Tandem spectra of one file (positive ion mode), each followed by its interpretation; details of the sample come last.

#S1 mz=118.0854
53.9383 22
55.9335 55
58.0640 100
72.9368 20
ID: The ion is C5H12NO2+. Eluted at 0.1 min.
Annotated peaks: 58.0640 C3H8N+ loss of C2H4O2

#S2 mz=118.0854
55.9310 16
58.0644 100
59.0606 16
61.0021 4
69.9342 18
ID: The ion is C5H12NO2+. Eluted at 0.3 min.
Annotated peaks: 58.0644 C3H8N+ loss of C2H4O2

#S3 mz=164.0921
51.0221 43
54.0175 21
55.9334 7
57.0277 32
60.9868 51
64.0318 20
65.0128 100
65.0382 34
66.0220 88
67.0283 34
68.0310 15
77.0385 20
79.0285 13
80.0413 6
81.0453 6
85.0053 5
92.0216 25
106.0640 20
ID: Ion C7H10N5+, likely [M+H]+ of C7H9N5; structure open. Eluted at 0.6 min.
Annotated peaks: 51.0221 C4H3+ loss of C3H7N5 | 65.0128 C3HN2+ loss of C4H9N3 | 79.0285 C4H3N2+ loss of C3H7N3 | 81.0453 C4H5N2+ loss of C3H5N3
Possible structures (probability): 6-dimethylaminopurine, CN(C)c1ncnc2nc[nH]c12 as [M+H]+ 0.29 | 3,9-dimethyladenine, Cn1cnc2c(N)nc[n+](C)c21 as [M]+ 0.04 | CN1C=CC=C(c2nn[nH]n2)C1 as [M+H]+ (in silico) 0.03 | other 0.64

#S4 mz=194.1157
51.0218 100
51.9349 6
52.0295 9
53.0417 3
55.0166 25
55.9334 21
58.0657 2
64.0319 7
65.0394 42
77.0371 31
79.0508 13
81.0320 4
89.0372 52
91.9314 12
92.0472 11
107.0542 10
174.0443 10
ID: The ion is C11H16NO2+. Eluted at 0.8 min.
Annotated peaks: 51.0218 C4H3+ loss of C7H13NO2 | 55.0166 C3H3O+ loss of C8H13NO | 65.0394 C5H5+ loss of C6H11NO2 | 77.0371 C6H5+ loss of C5H11NO2 | 81.0320 C5H5O+ loss of C6H11NO | 89.0372 C7H5+ loss of C4H11NO2

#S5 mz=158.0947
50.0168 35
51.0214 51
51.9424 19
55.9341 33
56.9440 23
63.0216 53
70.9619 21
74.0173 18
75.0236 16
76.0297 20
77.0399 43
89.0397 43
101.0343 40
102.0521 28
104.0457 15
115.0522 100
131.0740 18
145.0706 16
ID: No annotation. Eluted at 1.0 min.

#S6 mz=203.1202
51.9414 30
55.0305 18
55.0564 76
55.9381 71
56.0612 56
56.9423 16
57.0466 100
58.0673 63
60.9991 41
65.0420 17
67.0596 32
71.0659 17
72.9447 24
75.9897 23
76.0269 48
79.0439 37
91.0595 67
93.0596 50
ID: Not annotated. Eluted at 1.3 min.

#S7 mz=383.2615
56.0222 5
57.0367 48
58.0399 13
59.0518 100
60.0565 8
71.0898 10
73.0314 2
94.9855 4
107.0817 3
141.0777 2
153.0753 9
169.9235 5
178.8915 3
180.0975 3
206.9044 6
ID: Not annotated. Eluted at 1.3 min.

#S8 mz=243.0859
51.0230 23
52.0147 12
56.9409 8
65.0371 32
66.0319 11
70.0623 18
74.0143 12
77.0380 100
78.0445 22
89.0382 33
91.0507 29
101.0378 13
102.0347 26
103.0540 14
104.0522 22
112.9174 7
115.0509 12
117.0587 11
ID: Tentative: lumichrome (C12H10N4O2, [M+H]+), Cc1cc2nc3nc(O)nc(O)c3nc2cc1C, or a close isomer. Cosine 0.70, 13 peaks. Eluted at 1.4 min.
Annotated peaks: 51.0230 C4H3+ loss of C8H8N4O2 | 65.0371 C5H5+ loss of C7H6N4O2 | 77.0380 C6H5+ loss of C6H6N4O2 | 89.0382 C7H5+ loss of C5H6N4O2 | 101.0378 C8H5+ loss of C4H6N4O2 | 102.0347 C7H4N+ loss of C5H7N3O2 | 103.0540 C8H7+ loss of C4H4N4O2

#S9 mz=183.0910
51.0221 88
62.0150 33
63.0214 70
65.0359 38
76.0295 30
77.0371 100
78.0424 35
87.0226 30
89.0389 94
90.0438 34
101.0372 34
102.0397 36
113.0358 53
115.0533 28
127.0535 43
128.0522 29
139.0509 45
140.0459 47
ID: Ion C12H11N2+, likely [M+H]+ of C12H10N2; structure open. Eluted at 1.7 min.
Annotated peaks: 51.0221 C4H3+ loss of C8H8N2 | 63.0214 C5H3+ loss of C7H8N2 | 77.0371 C6H5+ loss of C6H6N2 | 89.0389 C7H5+ loss of C5H6N2 | 101.0372 C8H5+ loss of C4H6N2 | 115.0533 C9H7+ loss of C3H4N2 | 127.0535 C10H7+ loss of C2H4N2
Possible structures for C12H10N2 [M+H]+ (probability): 5,10-dihydrophenazine, c1ccc2c(c1)Nc1ccccc1N2 0.07 | 9H-carbazol-3-amine, Nc1ccc2[nH]c3ccccc3c2c1 0.05 | other 0.88

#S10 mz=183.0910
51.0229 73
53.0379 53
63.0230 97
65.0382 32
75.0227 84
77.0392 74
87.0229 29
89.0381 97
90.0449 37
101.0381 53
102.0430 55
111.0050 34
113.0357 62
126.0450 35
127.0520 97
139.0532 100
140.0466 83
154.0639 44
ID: Ion C12H11N2+, likely [M+H]+ of C12H10N2; structure open. Eluted at 1.8 min.
Annotated peaks: 51.0229 C4H3+ loss of C8H8N2 | 53.0379 C4H5+ loss of C8H6N2 | 63.0230 C5H3+ loss of C7H8N2 | 65.0382 C5H5+ loss of C7H6N2 | 77.0392 C6H5+ loss of C6H6N2 | 89.0381 C7H5+ loss of C5H6N2 | 101.0381 C8H5+ loss of C4H6N2 | 139.0532 C11H7+ loss of CH4N2 | 154.0639 C11H8N+ loss of CH3N

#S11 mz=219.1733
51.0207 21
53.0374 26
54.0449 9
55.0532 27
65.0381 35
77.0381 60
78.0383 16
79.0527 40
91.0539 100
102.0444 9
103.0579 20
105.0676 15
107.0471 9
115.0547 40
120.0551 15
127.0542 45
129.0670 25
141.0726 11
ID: The ion is C15H23O+. Eluted at 1.8 min.
Annotated peaks: 53.0374 C4H5+ loss of C11H18O | 55.0532 C4H7+ loss of C11H16O | 65.0381 C5H5+ loss of C10H18O | 77.0381 C6H5+ loss of C9H18O | 79.0527 C6H7+ loss of C9H16O | 91.0539 C7H7+ loss of C8H16O | 115.0547 C9H7+ loss of C6H16O

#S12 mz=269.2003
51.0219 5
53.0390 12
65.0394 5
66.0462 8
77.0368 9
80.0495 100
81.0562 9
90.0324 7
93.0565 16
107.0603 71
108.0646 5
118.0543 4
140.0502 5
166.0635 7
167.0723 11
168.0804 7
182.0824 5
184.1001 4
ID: [M+H]+ of C18H24N2. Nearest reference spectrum 6PPD, CC(C)CC(C)Nc1ccc(Nc2ccccc2)cc1; the fit is partial, so an isomer is as likely. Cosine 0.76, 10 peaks. Eluted at 1.9 min.
Annotated peaks: 53.0390 C4H5+ | 65.0394 C5H5+ | 80.0495 C5H6N+ loss of C13H19N | 107.0603 C6H7N2+ loss of C12H18

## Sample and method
Organism: Antarctic bacteria
Acquired on: Agilent QTOF
Run details: treatment: lipopolysaccharide (LPS); medium: ISP4
Title: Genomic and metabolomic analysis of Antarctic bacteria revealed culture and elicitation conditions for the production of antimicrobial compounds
